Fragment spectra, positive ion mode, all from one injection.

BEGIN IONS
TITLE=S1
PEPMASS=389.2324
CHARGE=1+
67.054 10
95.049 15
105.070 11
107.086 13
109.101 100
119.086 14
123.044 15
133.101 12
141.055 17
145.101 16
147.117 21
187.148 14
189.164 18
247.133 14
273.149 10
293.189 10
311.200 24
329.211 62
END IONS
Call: Fragment formulas: 329.211 C21H29O3+, 311.200 C21H27O2+, 109.101 C8H13+. Ion formula C23H33O5+; adduct and structure open. Class: Prenol lipids. (p = 1.00). Retention 5.5 min.

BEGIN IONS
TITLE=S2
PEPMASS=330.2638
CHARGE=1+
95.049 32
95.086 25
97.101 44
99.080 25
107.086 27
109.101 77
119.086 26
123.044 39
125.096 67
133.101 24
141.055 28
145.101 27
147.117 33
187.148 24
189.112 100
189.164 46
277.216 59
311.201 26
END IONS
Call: Assigned ions: 189.112 C9H17O4+, 109.101 C8H13+. C18H36NO4+; most likely C18H32O4 as [M+NH4]+. No structure assigned. (p = 0.93). Retention 5.6 min.

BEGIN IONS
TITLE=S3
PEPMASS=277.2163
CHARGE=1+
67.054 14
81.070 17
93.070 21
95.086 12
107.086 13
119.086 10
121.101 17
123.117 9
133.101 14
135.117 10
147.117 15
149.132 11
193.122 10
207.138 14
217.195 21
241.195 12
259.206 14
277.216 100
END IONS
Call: Ion formula C18H29O2+; adduct and structure open. Class: Fatty Acyls. (p = 1.00). Retention 5.4 min.

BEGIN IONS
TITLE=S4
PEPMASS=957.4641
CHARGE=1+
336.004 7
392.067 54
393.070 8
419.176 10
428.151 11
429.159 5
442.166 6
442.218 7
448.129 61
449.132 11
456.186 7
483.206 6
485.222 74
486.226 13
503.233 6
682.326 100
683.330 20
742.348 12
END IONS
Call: Unknown. Retention 5.6 min.

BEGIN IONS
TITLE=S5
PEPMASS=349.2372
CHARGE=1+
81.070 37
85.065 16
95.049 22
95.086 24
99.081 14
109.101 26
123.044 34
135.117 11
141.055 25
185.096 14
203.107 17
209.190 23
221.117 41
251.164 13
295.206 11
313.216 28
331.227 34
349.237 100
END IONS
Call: Ion formula C21H33O4+; adduct and structure open. Class: Prenol lipids. (p = 1.00). Retention 5.5 min.

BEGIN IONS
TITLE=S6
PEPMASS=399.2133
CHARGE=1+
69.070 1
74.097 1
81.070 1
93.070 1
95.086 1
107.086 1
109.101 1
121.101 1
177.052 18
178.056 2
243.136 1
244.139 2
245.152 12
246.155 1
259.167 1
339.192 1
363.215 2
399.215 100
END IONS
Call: Fragments: 245.152 C14H22NaO2+, 177.052 C8H10NaO3+. C22H32NaO5+; most likely C22H32O5 as [M+Na]+. No structure assigned. (p = 0.92). Retention 5.5 min.

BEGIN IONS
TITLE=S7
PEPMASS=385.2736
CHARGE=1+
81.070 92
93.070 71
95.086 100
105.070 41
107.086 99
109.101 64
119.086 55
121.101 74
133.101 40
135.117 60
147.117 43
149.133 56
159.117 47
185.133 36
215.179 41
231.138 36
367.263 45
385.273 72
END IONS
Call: Assigned ions: 107.086 C8H11+, 95.086 C7H11+. Ion formula C25H37O3+; adduct and structure open. (p = 1.00). Retention 5.6 min.

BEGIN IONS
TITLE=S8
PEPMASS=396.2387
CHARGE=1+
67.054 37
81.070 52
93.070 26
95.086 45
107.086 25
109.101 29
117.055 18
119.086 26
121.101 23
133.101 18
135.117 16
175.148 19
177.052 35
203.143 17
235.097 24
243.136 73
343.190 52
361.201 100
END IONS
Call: Assigned ions: 361.201 C21H29O5+, 343.190 C21H27O4+, 109.101 C8H13+, 95.086 C7H11+, 81.070 C6H9+, 67.054 C5H7+. C21H34NO6+; most likely C21H30O6 as [M+NH4]+. No structure assigned. (p = 0.98). Retention 5.5 min.

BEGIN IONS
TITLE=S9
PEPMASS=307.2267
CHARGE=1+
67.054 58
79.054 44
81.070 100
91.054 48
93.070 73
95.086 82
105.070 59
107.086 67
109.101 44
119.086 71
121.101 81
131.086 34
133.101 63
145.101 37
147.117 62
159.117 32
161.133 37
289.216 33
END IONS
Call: Assigned ions: 95.086 C7H11+, 93.070 C7H9+, 81.070 C6H9+. Ion formula C19H31O3+; adduct and structure open. (p = 1.00). Retention 5.4 min.

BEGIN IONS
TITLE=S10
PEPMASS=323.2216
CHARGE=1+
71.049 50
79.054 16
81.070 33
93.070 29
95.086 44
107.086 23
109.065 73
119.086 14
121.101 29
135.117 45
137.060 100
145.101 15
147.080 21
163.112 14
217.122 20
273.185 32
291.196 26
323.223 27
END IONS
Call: Fragments: 137.060 C8H9O2+, 109.065 C7H9O+, 71.049 C4H7O+. Ion formula C19H31O4+; adduct and structure open. (p = 1.00). Retention 5.4 min.

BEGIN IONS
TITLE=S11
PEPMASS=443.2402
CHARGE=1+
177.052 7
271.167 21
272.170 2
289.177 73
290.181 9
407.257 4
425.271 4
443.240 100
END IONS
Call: Fragment formulas: 289.177 C16H26NaO3+, 271.167 C16H24NaO2+, 177.052 C8H10NaO3+. C24H36NaO6+; most likely C24H36O6 as [M+Na]+. No structure assigned. Class: Prenol lipids. (p = 0.95). Retention 5.4 min.

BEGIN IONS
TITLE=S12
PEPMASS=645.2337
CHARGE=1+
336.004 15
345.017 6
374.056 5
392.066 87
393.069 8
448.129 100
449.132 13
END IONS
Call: Not annotated. Retention 5.4 min.

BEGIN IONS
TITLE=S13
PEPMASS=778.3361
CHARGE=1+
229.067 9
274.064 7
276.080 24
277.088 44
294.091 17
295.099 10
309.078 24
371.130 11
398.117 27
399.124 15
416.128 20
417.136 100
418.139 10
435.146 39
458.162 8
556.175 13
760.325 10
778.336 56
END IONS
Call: No confident match or formula. Retention 5.4 min.

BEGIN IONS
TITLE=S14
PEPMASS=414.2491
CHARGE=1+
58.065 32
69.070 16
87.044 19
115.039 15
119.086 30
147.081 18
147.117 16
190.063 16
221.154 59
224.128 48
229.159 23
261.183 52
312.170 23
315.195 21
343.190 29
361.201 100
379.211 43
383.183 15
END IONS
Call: Main product ions: 361.201 C21H29O5+, 224.128 C12H18NO3+, 221.154 C14H21O2+. Ion formula C21H36NO7+; adduct and structure open. (p = 0.98). Retention 5.5 min.

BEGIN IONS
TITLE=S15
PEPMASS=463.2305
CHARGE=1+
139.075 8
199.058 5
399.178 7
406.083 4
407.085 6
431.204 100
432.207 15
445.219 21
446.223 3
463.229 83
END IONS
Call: C23H36NaO8+; most likely C23H36O8 as [M+Na]+. No structure assigned. (p = 0.97). Retention 5.4 min.

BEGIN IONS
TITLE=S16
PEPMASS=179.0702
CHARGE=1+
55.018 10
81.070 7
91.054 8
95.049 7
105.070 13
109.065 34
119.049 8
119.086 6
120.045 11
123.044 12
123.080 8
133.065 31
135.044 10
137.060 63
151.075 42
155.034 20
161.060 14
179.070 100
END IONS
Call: Assigned ions: 161.060 C10H9O2+, 151.075 C9H11O2+, 137.060 C8H9O2+, 133.065 C9H9O+, 109.065 C7H9O+, 105.070 C8H9+. Ion formula C10H11O3+; adduct and structure open. (p = 1.00). Retention 5.5 min.

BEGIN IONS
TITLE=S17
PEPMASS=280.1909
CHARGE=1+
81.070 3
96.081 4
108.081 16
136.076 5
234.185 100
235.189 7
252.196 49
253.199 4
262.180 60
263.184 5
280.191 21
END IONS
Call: Fragments: 262.180 C16H24NO2+, 234.185 C15H24NO+. C16H26NO3+; most likely C16H25NO3 as [M+H]+. No structure assigned. (p = 0.97). Retention 5.4 min.

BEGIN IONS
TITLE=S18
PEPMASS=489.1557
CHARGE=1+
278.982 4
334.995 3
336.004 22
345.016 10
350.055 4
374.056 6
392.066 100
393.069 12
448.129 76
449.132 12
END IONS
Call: No confident match or formula. Retention 5.4 min.

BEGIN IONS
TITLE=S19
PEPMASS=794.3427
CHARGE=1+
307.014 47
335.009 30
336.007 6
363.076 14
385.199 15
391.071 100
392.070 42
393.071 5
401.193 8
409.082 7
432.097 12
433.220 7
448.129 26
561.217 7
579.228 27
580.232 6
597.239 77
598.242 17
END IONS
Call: Unknown. Retention 5.4 min.

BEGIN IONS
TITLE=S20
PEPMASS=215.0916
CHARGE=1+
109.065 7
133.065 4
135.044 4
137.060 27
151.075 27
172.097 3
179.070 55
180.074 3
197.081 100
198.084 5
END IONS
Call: Assigned ions: 197.081 C10H13O4+, 179.070 C10H11O3+, 151.075 C9H11O2+. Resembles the [M+H]+ spectrum of Divaric acid (CCCc1cc(O)cc(O)c1C(=O)O, m/z 197.0808); the precursor differs by +H2O. 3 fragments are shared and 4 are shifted. That gives C10H15O5+. Reads as water added: a hydrated form, or a less dehydrated ion of the same compound. The link is tentative. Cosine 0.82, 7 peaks. Retention 5.4 min.

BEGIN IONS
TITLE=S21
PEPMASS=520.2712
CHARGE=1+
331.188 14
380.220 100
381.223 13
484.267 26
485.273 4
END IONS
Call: Unknown. Retention 5.5 min.

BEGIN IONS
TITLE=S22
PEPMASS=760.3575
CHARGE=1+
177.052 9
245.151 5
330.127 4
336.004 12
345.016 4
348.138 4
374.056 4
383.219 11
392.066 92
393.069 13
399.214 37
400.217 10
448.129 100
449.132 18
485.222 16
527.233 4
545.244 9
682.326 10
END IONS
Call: No annotation. Retention 5.6 min.

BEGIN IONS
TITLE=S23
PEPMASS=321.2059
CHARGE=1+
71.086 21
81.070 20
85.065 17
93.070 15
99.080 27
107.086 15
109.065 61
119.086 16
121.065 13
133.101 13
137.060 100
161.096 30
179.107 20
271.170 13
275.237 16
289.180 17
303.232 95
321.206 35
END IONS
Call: Assigned ions: 161.096 C11H13O+, 137.060 C8H9O2+, 109.065 C7H9O+, 99.080 C6H11O+. Ion formula C19H29O4+; adduct and structure open. (p = 1.00). Retention 5.6 min.

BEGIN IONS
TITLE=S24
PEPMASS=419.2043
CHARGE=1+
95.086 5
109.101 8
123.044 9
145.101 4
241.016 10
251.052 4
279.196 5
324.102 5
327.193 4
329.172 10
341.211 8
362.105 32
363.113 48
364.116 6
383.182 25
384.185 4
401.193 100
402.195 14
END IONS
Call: Fragment formulas: 401.193 C21H30NaO6+, 329.172 C18H26NaO4+, 123.044 C7H7O2+. C21H32NaO7+; most likely C21H32O7 as [M+Na]+. No structure assigned. (p = 0.94). Retention 5.5 min.

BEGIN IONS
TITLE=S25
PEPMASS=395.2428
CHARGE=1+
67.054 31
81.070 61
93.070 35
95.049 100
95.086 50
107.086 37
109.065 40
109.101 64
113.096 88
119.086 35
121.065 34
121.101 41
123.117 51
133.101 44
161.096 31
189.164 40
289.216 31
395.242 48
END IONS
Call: Fragment formulas: 113.096 C7H13O+, 109.101 C8H13+, 95.049 C6H7O+. C22H35O6+; most likely C22H34O6 as [M+H]+. No structure assigned. (p = 0.81). Retention 5.6 min.

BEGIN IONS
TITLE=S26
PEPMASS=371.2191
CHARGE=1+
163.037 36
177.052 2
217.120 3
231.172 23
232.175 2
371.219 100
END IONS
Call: Peaks explained: 231.172 C14H24NaO+, 163.037 C7H8NaO3+. C21H32NaO4+; most likely C21H32O4 as [M+Na]+. No structure assigned. (p = 0.91). Retention 5.5 min.
Structure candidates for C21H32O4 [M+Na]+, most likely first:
- 0.06 ACTG toxin B, CC(C)=CCC=C(C)C1CCC(C)(O)C1CC1=C(O)CCC(O)C1=O
- 0.06 CC(C)=CCCC(C)C1(O)CCC2(C)OC3=C(CC21)C(=O)C(O)CC3
- 0.04 Tricycloalternarene I, CC(C)=CCCC(C)(O)C1CCC2(C)OC3=C(CC12)C(=O)C(O)CC3
- 0.84 other

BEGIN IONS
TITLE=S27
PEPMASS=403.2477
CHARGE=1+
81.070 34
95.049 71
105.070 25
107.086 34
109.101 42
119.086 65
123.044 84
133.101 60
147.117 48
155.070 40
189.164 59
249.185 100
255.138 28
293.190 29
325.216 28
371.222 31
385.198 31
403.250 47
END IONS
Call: Fragment formulas: 249.185 C16H25O2+, 123.044 C7H7O2+, 95.049 C6H7O+. Ion formula C24H35O5+; adduct and structure open. Class: Prenol lipids. (p = 0.99). Retention 5.4 min.

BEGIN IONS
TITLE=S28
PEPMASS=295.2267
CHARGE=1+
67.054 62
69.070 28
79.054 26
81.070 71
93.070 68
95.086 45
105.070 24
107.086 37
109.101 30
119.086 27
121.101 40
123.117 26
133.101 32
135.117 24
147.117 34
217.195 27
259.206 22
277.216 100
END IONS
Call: Assigned ions: 277.216 C18H29O2+, 93.070 C7H9+, 81.070 C6H9+, 67.054 C5H7+. Ion formula C18H31O3+; adduct and structure open. (p = 1.00). Retention 5.4 min.

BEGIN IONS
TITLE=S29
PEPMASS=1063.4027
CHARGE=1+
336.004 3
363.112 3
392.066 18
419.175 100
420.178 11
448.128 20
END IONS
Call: Not annotated. Retention 5.6 min.

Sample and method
Organism: Alternaria
Acquired on: Q Exactive
Method: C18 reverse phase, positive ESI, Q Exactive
Material: fungal culture extract
Extract: ethyl acetate
Time: 3 weeks
Data set: Chemical and Genetic Fungal Diversity
Repository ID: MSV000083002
